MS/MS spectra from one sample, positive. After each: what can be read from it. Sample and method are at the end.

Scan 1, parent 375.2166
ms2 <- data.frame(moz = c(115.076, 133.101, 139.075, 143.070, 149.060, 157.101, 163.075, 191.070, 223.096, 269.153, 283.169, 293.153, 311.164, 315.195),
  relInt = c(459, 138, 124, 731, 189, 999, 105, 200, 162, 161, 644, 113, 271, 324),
  ion = c("C6H11O2+", "C10H13+", "C8H11O2+", "C7H11O3+", "C9H9O2+", "C12H13+", "C10H11O2+", "C11H11O3+", "C12H15O4+", "C18H21O2+", "C19H23O2+", "C20H21O2+", "C20H23O3+", "C20H27O3+"))
What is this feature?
Composition C22H31O5+; not identified further. (p = 1.00). It comes off at 629 s.

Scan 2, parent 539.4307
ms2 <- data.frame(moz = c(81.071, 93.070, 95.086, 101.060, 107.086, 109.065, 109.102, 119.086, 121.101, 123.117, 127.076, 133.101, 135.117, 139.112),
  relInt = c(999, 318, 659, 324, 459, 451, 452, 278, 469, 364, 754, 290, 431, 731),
  ion = c("C6H9+", "C7H9+", "C7H11+", "C5H9O2+", "C8H11+", "C7H9O+", "C8H13+", "C9H11+", "C9H13+", "C9H15+", "C7H11O2+", "C10H13+", "C10H15+", "C9H15O+"))
Which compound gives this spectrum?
Ion formula probably C32H59O6+. This ion alone may not settle the call. (p = 0.77). It comes off at 644 s.

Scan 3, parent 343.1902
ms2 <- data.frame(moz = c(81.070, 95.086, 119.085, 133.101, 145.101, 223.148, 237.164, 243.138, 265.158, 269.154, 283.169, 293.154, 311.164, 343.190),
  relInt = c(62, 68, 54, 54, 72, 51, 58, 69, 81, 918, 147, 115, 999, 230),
  ion = c("C6H9+", "C7H11+", "C9H11+", "C10H13+", "C11H13+", "C17H19+", "C18H21+", "C16H19O2+", "C19H21O+", "C18H21O2+", "C19H23O2+", "C20H21O2+", "C20H23O3+", "C21H27O4+ (precursor)"))
Identity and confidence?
Composition C21H27O4+; not identified further. (p = 1.00). It comes off at 642 s.

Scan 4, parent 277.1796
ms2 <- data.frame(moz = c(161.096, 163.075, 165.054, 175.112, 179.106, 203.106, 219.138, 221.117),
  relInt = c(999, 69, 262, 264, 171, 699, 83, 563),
  ion = c("C11H13O+", "C10H11O2+", "C9H9O3+", "C12H15O+", "C11H15O2+", "C13H15O2+", "C14H19O2+", "C13H17O3+"))
Best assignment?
Composition C17H25O3+; not identified further. (p = 1.00). It comes off at 618 s.

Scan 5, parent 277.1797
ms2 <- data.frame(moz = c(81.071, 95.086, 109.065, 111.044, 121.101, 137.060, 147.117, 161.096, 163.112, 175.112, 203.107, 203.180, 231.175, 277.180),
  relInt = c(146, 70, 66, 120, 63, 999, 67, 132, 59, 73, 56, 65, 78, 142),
  ion = c("C6H9+", "C7H11+", "C7H9O+", "C6H7O2+", "C9H13+", "C8H9O2+", "C11H15+", "C11H13O+", "C11H15O+", "C12H15O+", "C13H15O2+", "C15H23+", "C16H23O+", "C17H25O3+ (precursor)"))
Which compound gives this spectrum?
Composition C17H25O3+; not identified further. (p = 1.00). It comes off at 632 s.

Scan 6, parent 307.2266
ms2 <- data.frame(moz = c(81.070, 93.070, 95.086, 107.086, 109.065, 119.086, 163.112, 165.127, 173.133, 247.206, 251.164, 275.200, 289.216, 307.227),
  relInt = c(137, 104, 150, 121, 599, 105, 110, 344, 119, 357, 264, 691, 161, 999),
  ion = c("C6H9+", "C7H9+", "C7H11+", "C8H11+", "C7H9O+", "C9H11+", "C11H15O+", "C11H17O+", "C13H17+", "C17H27O+", "C15H23O3+", "C18H27O2+", "C19H29O2+", "C19H31O3+ (precursor)"))
Which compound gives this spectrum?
Composition C19H31O3+; not identified further. (p = 1.00). It comes off at 643 s.
Ranked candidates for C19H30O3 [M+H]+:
13% CCC=CCC1=C(CCCCCCCC(=O)OC)CCC1=O (in silico)
10% CCCC=CC1=C(CCCCCCCC(=O)OC)C(=O)CC1
4% methyl 8-(5-hexylidenefuran-2-ylidene)octanoate, CCCCCC=c1ccc(=CCCCCCCC(=O)OC)o1
4% CCCCC=CC1=C(CCCCCCC(=O)OC)C(=O)CC1
69% not listed

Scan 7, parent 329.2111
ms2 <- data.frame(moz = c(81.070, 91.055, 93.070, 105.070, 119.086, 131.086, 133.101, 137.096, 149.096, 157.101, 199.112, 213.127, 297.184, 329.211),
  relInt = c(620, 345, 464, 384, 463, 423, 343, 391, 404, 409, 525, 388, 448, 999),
  ion = c("C6H9+", "C7H7+", "C7H9+", "C8H9+", "C9H11+", "C10H11+", "C10H13+", "C9H13O+", "C10H13O+", "C12H13+", "C14H15O+", "C15H17O+", "C20H25O2+", "C21H29O3+ (precursor)"))
Best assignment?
Composition C21H29O3+; not identified further. (p = 1.00). It comes off at 630 s.

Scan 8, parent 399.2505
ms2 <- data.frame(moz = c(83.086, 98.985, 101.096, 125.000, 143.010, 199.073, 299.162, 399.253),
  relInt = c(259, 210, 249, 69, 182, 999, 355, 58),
  ion = c("C6H11+", "H4O4P+", "C6H13O+", "C2H6O4P+", "C2H8O5P+", "C6H16O5P+", "C12H28O6P+", "C18H40O7P+ (precursor)"))
What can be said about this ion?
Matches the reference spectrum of Tri(butoxyethyl)phosphate. Formula C18H39O7P, ion [M+H]+, structure CCCCOCCOP(=O)(OCCOCCCC)OCCOCCCC. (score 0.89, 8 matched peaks). It comes off at 621 s.

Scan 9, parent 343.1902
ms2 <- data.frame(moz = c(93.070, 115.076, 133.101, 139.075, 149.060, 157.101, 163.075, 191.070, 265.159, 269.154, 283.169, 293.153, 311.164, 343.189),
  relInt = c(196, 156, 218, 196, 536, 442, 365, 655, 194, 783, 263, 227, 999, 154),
  ion = c("C7H9+", "C6H11O2+", "C10H13+", "C8H11O2+", "C9H9O2+", "C12H13+", "C10H11O2+", "C11H11O3+", "C19H21O+", "C18H21O2+", "C19H23O2+", "C20H21O2+", "C20H23O3+", "C21H27O4+ (precursor)"))
Best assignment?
Composition C21H27O4+; not identified further. (p = 1.00). It comes off at 627 s.

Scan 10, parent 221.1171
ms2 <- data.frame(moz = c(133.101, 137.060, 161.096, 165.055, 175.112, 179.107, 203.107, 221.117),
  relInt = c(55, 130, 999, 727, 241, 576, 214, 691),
  ion = c("C10H13+", "C8H9O2+", "C11H13O+", "C9H9O3+", "C12H15O+", "C11H15O2+", "C13H15O2+", "C13H17O3+ (precursor)"))
Annotation?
Likely formula C13H16O3 ([M+H]+, ion C13H17O3+). (p = 0.82). It comes off at 624 s.
Ranked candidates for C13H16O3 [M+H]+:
29% CC(=O)C=CC12OC1(C)C=CC(=O)C2(C)C
5% 7-tert-butyl-1-oxaspiro[4.5]deca-6,9-diene-2,8-dione, CC(C)(C)C1=CC2(C=CC1=O)CCC(=O)O2
66% not listed

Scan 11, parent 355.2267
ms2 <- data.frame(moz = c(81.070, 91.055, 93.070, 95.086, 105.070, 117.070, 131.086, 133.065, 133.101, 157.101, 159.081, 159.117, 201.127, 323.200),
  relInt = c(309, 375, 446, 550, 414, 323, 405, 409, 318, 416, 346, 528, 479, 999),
  ion = c("C6H9+", "C7H7+", "C7H9+", "C7H11+", "C8H9+", "C9H9+", "C10H11+", "C9H9O+", "C10H13+", "C12H13+", "C11H11O+", "C12H15+", "C14H17O+", "C22H27O2+"))
Best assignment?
Composition C23H31O3+; not identified further. (p = 1.00). It comes off at 647 s.

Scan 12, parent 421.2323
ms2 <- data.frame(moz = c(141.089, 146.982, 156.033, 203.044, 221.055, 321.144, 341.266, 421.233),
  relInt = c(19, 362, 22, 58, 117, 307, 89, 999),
  ion = c("C6H14NaO2+", "C2H5NaO4P+", NA, "C6H13NaO4P+", "C6H15NaO5P+", "C12H27NaO6P+", "C18H38NaO4+", "C18H39NaO7P+ (precursor)"))
Identity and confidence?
Likely formula C18H39O7P ([M+Na]+, ion C18H39NaO7P+). Class: Organic phosphoric acids and derivatives. (p = 0.96). It comes off at 622 s.
Ranked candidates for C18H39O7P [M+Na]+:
17% Tri(butoxyethyl)phosphate, CCCCOCCOP(=O)(OCCOCCCC)OCCOCCCC
83% not listed

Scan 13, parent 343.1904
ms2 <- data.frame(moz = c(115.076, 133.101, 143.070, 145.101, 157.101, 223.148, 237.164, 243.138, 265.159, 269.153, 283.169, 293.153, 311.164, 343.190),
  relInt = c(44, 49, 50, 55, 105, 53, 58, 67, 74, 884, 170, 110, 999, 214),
  ion = c("C6H11O2+", "C10H13+", "C7H11O3+", "C11H13+", "C12H13+", "C17H19+", "C18H21+", "C16H19O2+", "C19H21O+", "C18H21O2+", "C19H23O2+", "C20H21O2+", "C20H23O3+", "C21H27O4+ (precursor)"))
What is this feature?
Composition C21H27O4+; not identified further. (p = 1.00). It comes off at 632 s.

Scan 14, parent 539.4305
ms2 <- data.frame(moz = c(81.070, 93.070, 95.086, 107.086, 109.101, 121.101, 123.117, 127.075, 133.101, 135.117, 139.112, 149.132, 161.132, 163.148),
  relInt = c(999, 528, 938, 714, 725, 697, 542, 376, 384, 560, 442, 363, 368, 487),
  ion = c("C6H9+", "C7H9+", "C7H11+", "C8H11+", "C8H13+", "C9H13+", "C9H15+", "C7H11O2+", "C10H13+", "C10H15+", "C9H15O+", "C11H17+", "C12H17+", "C12H19+"))
What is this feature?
Formula C32H58O6 ([M+H]+), rings plus double bonds: 4. No structure assigned. It comes off at 620 s.

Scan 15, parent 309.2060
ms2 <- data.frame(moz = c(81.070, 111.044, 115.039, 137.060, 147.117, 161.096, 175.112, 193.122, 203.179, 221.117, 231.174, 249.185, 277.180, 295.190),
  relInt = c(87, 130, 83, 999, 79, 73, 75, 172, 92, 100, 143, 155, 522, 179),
  ion = c("C6H9+", "C6H7O2+", "C5H7O3+", "C8H9O2+", "C11H15+", "C11H13O+", "C12H15O+", "C12H17O2+", "C15H23+", "C13H17O3+", "C16H23O+", "C16H25O2+", "C17H25O3+", "C17H27O4+"))
What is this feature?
Composition C18H29O4+; not identified further. (p = 0.98). It comes off at 631 s.

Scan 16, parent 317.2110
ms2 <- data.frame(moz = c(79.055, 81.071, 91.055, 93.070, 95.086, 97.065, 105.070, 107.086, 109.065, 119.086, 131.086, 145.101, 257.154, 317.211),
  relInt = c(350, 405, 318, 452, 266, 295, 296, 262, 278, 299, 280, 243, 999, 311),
  ion = c("C6H7+", "C6H9+", "C7H7+", "C7H9+", "C7H11+", "C6H9O+", "C8H9+", "C8H11+", "C7H9O+", "C9H11+", "C10H11+", "C11H13+", "C17H21O2+", "C20H29O3+ (precursor)"))
Identity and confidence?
Likely formula C20H28O3 ([M+H]+, ion C20H29O3+). (p = 0.74). It comes off at 616 s.

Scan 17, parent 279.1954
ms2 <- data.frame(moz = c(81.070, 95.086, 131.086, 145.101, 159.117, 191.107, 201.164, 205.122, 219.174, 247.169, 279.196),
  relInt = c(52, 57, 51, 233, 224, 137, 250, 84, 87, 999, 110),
  ion = c("C6H9+", "C7H11+", "C10H11+", "C11H13+", "C12H15+", "C12H15O2+", "C15H21+", "C13H17O2+", "C15H23O+", "C16H23O2+", "C17H27O3+ (precursor)"))
Best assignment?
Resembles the [M+H]+ spectrum of Methyl jasmonate (CCC=CCC1C(=O)CCC1CC(=O)OC, m/z 225.1485); the precursor differs by +C4H6. Formula C17H26O3, [M+H]+. Treat the relationship as a lead only. It comes off at 617 s.

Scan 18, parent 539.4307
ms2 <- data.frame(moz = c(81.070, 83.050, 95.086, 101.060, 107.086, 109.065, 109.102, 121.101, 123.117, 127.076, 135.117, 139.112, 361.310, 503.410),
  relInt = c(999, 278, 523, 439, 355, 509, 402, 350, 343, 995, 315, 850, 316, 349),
  ion = c("C6H9+", "C5H7O+", "C7H11+", "C5H9O2+", "C8H11+", "C7H9O+", "C8H13+", "C9H13+", "C9H15+", "C7H11O2+", "C10H15+", "C9H15O+", "C24H41O2+", "C32H55O4+"))
Best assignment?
Ion formula probably C32H59O6+. This ion alone may not settle the call. (p = 0.87). It comes off at 638 s.

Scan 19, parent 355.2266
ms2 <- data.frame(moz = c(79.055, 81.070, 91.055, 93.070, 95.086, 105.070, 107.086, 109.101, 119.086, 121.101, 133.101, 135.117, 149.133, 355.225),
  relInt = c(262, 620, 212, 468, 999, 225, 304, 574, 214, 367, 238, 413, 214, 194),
  ion = c("C6H7+", "C6H9+", "C7H7+", "C7H9+", "C7H11+", "C8H9+", "C8H11+", "C8H13+", "C9H11+", "C9H13+", "C10H13+", "C10H15+", "C11H17+", "C23H31O3+ (precursor)"))
What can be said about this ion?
Composition C23H31O3+; not identified further. (p = 0.99). It comes off at 640 s.

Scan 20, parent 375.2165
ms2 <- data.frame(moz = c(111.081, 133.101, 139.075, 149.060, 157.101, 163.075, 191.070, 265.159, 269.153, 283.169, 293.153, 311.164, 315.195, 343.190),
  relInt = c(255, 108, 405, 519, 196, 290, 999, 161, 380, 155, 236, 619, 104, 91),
  ion = c("C7H11O+", "C10H13+", "C8H11O2+", "C9H9O2+", "C12H13+", "C10H11O2+", "C11H11O3+", "C19H21O+", "C18H21O2+", "C19H23O2+", "C20H21O2+", "C20H23O3+", "C20H27O3+", "C21H27O4+"))
Best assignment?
Composition C22H31O5+; not identified further. (p = 1.00). It comes off at 623 s.

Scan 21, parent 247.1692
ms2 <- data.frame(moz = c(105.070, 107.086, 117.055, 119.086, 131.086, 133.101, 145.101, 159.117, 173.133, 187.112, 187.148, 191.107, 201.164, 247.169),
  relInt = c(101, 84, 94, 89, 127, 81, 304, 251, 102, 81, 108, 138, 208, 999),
  ion = c("C8H9+", "C8H11+", NA, "C9H11+", "C10H11+", "C10H13+", "C11H13+", "C12H15+", "C13H17+", "C13H15O+", "C14H19+", "C12H15O2+", "C15H21+", "C16H23O2+ (precursor)"))
Annotation?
Composition C16H23O2+; not identified further. (p = 1.00). It comes off at 617 s.

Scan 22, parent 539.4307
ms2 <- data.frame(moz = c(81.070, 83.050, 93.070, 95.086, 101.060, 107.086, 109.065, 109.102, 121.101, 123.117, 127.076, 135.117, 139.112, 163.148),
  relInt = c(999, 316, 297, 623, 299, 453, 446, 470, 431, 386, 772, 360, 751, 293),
  ion = c("C6H9+", "C5H7O+", "C7H9+", "C7H11+", "C5H9O2+", "C8H11+", "C7H9O+", "C8H13+", "C9H13+", "C9H15+", "C7H11O2+", "C10H15+", "C9H15O+", "C12H19+"))
What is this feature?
Ion formula probably C32H59O6+. This ion alone may not settle the call. (p = 0.71). It comes off at 626 s.

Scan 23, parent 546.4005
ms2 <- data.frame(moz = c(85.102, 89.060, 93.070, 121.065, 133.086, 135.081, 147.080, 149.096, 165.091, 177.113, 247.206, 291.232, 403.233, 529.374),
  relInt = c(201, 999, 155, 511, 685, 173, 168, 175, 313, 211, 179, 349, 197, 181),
  ion = c("C6H13+", NA, "C7H9+", "C8H9O+", NA, "C9H11O+", "C10H11O+", "C10H13O+", "C10H13O2+", NA, "C17H27O+", "C19H31O2+", "C20H35O8+", "C29H53O8+"))
Best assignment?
Composition C29H56NO8+; not identified further. (p = 1.00). It comes off at 643 s.

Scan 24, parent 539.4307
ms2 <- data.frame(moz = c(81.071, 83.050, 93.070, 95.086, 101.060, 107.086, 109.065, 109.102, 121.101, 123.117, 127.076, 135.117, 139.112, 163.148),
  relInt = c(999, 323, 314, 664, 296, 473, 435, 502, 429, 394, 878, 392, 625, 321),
  ion = c("C6H9+", "C5H7O+", "C7H9+", "C7H11+", "C5H9O2+", "C8H11+", "C7H9O+", "C8H13+", "C9H13+", "C9H15+", "C7H11O2+", "C10H15+", "C9H15O+", "C12H19+"))
Identity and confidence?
Ion formula probably C32H59O6+. This ion alone may not settle the call. (p = 0.87). It comes off at 631 s.

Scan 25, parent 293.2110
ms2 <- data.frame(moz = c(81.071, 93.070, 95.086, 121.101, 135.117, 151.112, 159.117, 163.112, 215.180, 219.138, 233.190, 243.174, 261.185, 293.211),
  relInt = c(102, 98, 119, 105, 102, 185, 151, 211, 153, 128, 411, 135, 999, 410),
  ion = c("C6H9+", "C7H9+", "C7H11+", "C9H13+", "C10H15+", "C10H15O+", "C12H15+", "C11H15O+", "C16H23+", "C14H19O2+", "C16H25O+", "C17H23O+", "C17H25O2+", "C18H29O3+ (precursor)"))
What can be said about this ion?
Composition C18H29O3+; not identified further. (p = 1.00). It comes off at 629 s.

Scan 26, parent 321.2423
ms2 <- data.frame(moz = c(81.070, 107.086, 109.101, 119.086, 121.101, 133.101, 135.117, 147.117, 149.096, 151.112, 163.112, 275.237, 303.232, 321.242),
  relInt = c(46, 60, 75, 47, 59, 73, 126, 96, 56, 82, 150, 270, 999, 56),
  ion = c("C6H9+", "C8H11+", "C8H13+", "C9H11+", "C9H13+", "C10H13+", "C10H15+", "C11H15+", "C10H13O+", "C10H15O+", "C11H15O+", "C19H31O+", "C20H31O2+", "C20H33O3+ (precursor)"))
Annotation?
Likely formula C20H32O3 ([M+H]+, ion C20H33O3+). (p = 0.90). It comes off at 625 s.
Ranked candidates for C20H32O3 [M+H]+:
35% 12,15-Epoxy-13,14-dimethyloctadeca-12,14,16-trienoic acid, CC=Cc1oc(CCCCCCCCCCC(=O)O)c(C)c1C
6% 6-Oxocativic acid, CC1=CC(=O)C2C(C)(C)CCCC2(C)C1CCC(C)CC(=O)O
59% not listed

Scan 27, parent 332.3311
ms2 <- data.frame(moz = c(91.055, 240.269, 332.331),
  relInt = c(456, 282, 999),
  ion = c("C7H7+", "C16H34N+", "C23H42N+ (precursor)"))
Which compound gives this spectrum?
Composition C23H42N+; not identified further. Class: Benzene and substituted derivatives. (p = 1.00). It comes off at 628 s.

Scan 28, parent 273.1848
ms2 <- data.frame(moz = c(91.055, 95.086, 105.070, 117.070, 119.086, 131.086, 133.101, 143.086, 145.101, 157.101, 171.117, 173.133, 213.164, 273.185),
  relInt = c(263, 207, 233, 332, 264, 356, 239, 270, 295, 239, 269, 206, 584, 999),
  ion = c("C7H7+", "C7H11+", "C8H9+", "C9H9+", "C9H11+", "C10H11+", "C10H13+", "C11H11+", "C11H13+", "C12H13+", "C13H15+", "C13H17+", "C16H21+", "C18H25O2+ (precursor)"))
Best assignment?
Composition C18H25O2+; not identified further. (p = 1.00). It comes off at 617 s.

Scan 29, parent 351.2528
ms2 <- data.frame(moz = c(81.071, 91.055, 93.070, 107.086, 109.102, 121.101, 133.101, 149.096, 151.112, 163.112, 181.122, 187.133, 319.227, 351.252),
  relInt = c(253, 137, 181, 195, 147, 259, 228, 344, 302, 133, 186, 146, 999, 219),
  ion = c("C6H9+", "C7H7+", "C7H9+", "C8H11+", "C8H13+", "C9H13+", "C10H13+", "C10H13O+", "C10H15O+", "C11H15O+", "C11H17O2+", "C10H19O3+", "C20H31O3+", "C21H35O4+ (precursor)"))
Which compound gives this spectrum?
Likely formula C21H34O4 ([M+H]+, ion C21H35O4+). (p = 0.73). It comes off at 633 s.

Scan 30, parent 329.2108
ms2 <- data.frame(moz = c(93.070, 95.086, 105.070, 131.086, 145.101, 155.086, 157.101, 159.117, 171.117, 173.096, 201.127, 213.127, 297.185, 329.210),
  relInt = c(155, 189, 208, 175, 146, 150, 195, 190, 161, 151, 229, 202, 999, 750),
  ion = c("C7H9+", "C7H11+", "C8H9+", "C10H11+", "C11H13+", "C12H11+", "C12H13+", "C12H15+", "C13H15+", "C12H13O+", "C14H17O+", "C15H17O+", "C20H25O2+", "C21H29O3+ (precursor)"))
What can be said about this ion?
Composition C21H29O3+; not identified further. (p = 1.00). It comes off at 636 s.

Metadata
Study organism: Lingulodinium
Acquired on: Q Exactive
Preparation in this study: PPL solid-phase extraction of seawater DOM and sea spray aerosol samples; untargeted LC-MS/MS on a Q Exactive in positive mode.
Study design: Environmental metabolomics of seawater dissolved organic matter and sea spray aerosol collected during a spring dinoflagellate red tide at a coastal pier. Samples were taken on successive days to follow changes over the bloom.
This injection: setting: coastal pier, red tide bloom; material: seawater dissolved organic matter (PPL extracted); method: positive mode
Dataset: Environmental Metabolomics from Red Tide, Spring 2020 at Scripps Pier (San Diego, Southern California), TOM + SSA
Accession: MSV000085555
